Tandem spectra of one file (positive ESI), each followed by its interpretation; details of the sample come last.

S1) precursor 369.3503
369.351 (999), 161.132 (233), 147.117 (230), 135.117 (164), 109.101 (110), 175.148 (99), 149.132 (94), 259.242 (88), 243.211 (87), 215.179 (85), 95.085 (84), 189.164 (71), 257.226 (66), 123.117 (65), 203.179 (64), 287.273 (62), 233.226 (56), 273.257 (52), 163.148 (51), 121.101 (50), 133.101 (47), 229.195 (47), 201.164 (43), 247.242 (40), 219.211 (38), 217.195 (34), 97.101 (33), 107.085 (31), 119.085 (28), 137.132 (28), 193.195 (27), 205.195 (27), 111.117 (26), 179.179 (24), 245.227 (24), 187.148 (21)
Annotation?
The ion is C27H45+. Likely class: Steroids and steroid derivatives. Confidence 1.00. Retention 27.9 min.
Fragment ions: 95.085 C7H11+; 97.101 C7H13+; 107.085 C8H11+; 109.101 C8H13+; 111.117 C8H15+; 119.085 C9H11+; 121.101 C9H13+; 123.117 C9H15+; 133.101 C10H13+; 135.117 C10H15+; 137.132 C10H17+; 147.117 C11H15+; 149.132 C11H17+; 161.132 C12H17+; 163.148 C12H19+; 175.148 C13H19+; 179.179 C13H23+; 187.148 C14H19+; 189.164 C14H21+; 193.195 C14H25+; 201.164 C15H21+; 203.179 C15H23+; 205.195 C15H25+; 215.179 C16H23+; 217.195 C16H25+; 219.211 C16H27+; 229.195 C17H25+; 233.226 C17H29+; 243.211 C18H27+; 245.227 C18H29+; 247.242 C18H31+; 257.226 C19H29+; 259.242 C19H31+; 273.257 C20H33+ (C7H12 lost); 287.273 C21H35+ (C6H10 lost); 369.351 C27H45+ (precursor)

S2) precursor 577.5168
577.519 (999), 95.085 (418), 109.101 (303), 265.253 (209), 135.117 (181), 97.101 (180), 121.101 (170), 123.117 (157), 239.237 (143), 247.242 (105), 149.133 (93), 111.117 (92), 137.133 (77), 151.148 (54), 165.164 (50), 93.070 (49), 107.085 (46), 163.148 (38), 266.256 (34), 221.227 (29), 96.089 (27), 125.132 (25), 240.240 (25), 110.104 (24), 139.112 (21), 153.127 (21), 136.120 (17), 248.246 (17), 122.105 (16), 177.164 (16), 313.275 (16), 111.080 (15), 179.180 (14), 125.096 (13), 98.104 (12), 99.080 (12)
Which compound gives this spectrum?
The ion is C37H69O4+. Likely class: Glycerolipids. Confidence 1.00. Retention 28.0 min.
Fragment ions: 93.070 C7H9+; 95.085 C7H11+; 97.101 C7H13+; 107.085 C8H11+; 109.101 C8H13+; 111.117 C8H15+; 121.101 C9H13+; 123.117 C9H15+; 125.132 C9H17+; 135.117 C10H15+; 137.133 C10H17+; 139.112 C9H15O+; 149.133 C11H17+; 151.148 C11H19+; 153.127 C10H17O+; 163.148 C12H19+; 165.164 C12H21+; 221.227 C16H29+; 239.237 C16H31O+; 247.242 C18H31+; 265.253 C18H33O+; 577.519 C37H69O4+ (precursor)

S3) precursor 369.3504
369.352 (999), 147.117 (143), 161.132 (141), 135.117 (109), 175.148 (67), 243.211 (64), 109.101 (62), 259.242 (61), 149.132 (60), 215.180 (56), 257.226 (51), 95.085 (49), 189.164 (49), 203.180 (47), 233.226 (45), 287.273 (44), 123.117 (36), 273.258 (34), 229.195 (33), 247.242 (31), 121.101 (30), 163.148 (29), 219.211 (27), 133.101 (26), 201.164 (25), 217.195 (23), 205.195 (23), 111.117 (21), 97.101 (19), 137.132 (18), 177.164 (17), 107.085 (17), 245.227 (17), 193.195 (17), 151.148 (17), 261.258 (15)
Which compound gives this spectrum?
The ion is C27H45+. Likely class: Steroids and steroid derivatives. Confidence 1.00. Retention 27.8 min.
Fragment ions: 95.085 C7H11+; 97.101 C7H13+; 107.085 C8H11+; 109.101 C8H13+; 111.117 C8H15+; 121.101 C9H13+; 123.117 C9H15+; 133.101 C10H13+; 135.117 C10H15+; 137.132 C10H17+; 147.117 C11H15+; 149.132 C11H17+; 151.148 C11H19+; 161.132 C12H17+; 163.148 C12H19+; 175.148 C13H19+; 177.164 C13H21+; 189.164 C14H21+; 193.195 C14H25+; 201.164 C15H21+; 203.180 C15H23+; 205.195 C15H25+; 215.180 C16H23+; 217.195 C16H25+; 219.211 C16H27+; 229.195 C17H25+; 233.226 C17H29+; 243.211 C18H27+; 245.227 C18H29+; 247.242 C18H31+; 257.226 C19H29+; 259.242 C19H31+; 261.258 C19H33+; 273.258 C20H33+ (C7H12 lost); 287.273 C21H35+ (C6H10 lost); 369.352 C27H45+ (precursor)

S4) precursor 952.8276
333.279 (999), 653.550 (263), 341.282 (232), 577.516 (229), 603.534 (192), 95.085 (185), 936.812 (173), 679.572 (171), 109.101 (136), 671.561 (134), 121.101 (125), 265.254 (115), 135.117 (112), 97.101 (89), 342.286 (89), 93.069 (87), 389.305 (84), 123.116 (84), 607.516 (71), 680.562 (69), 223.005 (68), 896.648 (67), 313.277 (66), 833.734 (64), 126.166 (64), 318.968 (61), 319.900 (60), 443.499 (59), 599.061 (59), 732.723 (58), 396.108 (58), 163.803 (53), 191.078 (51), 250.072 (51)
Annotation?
[M+NH4]+ of TG 58:6, C61H106O6 (rule-based lipid annotation). Retention 27.8 min.
Fragment ions: 93.069 C7H9+; 95.085 C7H11+; 97.101 C7H13+; 109.101 C8H13+; 121.101 C9H13+; 123.116 C9H15+; 135.117 C10H15+; 333.279 C22H37O2+; 389.305 C25H41O3+; 603.534 C39H71O4+; 653.550 C43H73O4+; 671.561 C43H75O5+; 679.572 C41H77NO6+•; 680.562 C44H74NO4+; 732.723 C48H94NO3+; 833.734 C56H97O4+; 936.812 C61H108O6+•

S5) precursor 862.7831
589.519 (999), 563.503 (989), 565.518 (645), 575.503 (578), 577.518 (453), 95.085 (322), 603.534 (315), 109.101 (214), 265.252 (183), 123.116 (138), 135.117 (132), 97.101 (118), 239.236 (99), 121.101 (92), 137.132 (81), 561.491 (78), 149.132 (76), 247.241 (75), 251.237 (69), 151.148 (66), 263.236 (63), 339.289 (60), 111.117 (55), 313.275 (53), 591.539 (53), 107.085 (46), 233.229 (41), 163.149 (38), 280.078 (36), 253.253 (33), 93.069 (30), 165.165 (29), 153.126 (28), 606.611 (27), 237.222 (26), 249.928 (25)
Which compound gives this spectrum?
Level 3: TG 51:2 | C54H100O6 | [M+NH4]+. Retention 27.9 min.
Fragment ions: 95.085 C7H11+; 97.101 C7H13+; 107.085 C8H11+; 109.101 C8H13+; 111.117 C8H15+; 121.101 C9H13+; 123.116 C9H15+; 135.117 C10H15+; 137.132 C10H17+; 149.132 C11H17+; 151.148 C11H19+; 239.236 C16H31O+; 247.241 C18H31+; 251.237 C17H31O+; 263.236 C18H31O+; 265.252 C18H33O+; 339.289 C21H39O3+; 563.503 C36H67O4+; 565.518 C36H69O4+; 575.503 C37H67O4+; 577.518 C37H69O4+; 589.519 C38H69O4+; 603.534 C39H71O4+

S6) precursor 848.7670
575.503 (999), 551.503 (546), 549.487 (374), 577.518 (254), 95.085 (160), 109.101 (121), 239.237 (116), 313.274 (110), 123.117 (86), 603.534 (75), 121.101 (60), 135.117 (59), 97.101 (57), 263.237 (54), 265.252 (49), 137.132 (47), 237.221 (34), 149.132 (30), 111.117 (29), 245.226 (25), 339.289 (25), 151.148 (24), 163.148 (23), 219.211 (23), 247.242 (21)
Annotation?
[M+NH4]+ of TG 50:2, C53H98O6 (rule-based lipid annotation). Retention 27.8 min.
Fragment ions: 95.085 C7H11+; 97.101 C7H13+; 109.101 C8H13+; 121.101 C9H13+; 123.117 C9H15+; 135.117 C10H15+; 137.132 C10H17+; 239.237 C16H31O+; 263.237 C18H31O+; 265.252 C18H33O+; 313.274 C19H37O3+; 549.487 C35H65O4+; 551.503 C35H67O4+; 575.503 C37H67O4+; 577.518 C37H69O4+; 603.534 C39H71O4+

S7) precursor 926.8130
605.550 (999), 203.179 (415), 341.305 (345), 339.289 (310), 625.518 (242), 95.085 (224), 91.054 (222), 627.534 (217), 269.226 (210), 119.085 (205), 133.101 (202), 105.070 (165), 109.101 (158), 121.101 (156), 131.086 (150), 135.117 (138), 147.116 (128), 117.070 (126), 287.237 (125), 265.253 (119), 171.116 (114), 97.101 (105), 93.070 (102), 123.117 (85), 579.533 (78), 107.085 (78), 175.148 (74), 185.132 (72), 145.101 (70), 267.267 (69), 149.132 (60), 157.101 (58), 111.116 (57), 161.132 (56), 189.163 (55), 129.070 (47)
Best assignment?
triacylglycerol; TG 56:5; C59H104O6; [M+NH4]+. Retention 27.9 min.
Fragment ions: 91.054 C7H7+; 93.070 C7H9+; 95.085 C7H11+; 97.101 C7H13+; 105.070 C8H9+; 107.085 C8H11+; 109.101 C8H13+; 111.116 C8H15+; 117.070 C9H9+; 119.085 C9H11+; 121.101 C9H13+; 123.117 C9H15+; 129.070 C10H9+; 131.086 C10H11+; 133.101 C10H13+; 135.117 C10H15+; 145.101 C11H13+; 147.116 C11H15+; 149.132 C11H17+; 157.101 C12H13+; 161.132 C12H17+; 171.116 C13H15+; 175.148 C13H19+; 185.132 C14H17+; 189.163 C14H21+; 203.179 C15H23+; 265.253 C18H33O+; 269.226 C20H29+; 287.237 C20H31O+; 339.289 C21H39O3+; 341.305 C21H41O3+; 579.533 C37H71O4+; 605.550 C39H73O4+; 625.518 C41H69O4+; 627.534 C41H71O4+

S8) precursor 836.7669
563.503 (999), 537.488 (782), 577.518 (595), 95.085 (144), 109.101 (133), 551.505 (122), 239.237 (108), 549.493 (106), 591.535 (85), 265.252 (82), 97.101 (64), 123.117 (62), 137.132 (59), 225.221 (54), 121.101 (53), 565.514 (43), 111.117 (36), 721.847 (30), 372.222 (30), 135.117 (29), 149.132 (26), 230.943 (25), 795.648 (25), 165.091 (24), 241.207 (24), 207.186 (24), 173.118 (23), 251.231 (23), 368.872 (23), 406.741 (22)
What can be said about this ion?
Lipid: TG 49:1 (C52H98O6, [M+NH4]+). Retention 27.7 min.
Fragment ions: 95.085 C7H11+; 97.101 C7H13+; 109.101 C8H13+; 121.101 C9H13+; 123.117 C9H15+; 137.132 C10H17+; 225.221 C15H29O+; 239.237 C16H31O+; 265.252 C18H33O+; 537.488 C34H65O4+; 551.505 C35H67O4+; 563.503 C36H67O4+; 577.518 C37H69O4+; 591.535 C38H71O4+

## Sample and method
Organism or sample type: Homo sapiens
Preparation in this study: Modified Folch chloroform/methanol extraction of 25 µL plasma; reversed-phase CSH C18 LC with positive ESI on an LTQ Orbitrap Velos; Agilent 6560 IM-QTOF also used.
Run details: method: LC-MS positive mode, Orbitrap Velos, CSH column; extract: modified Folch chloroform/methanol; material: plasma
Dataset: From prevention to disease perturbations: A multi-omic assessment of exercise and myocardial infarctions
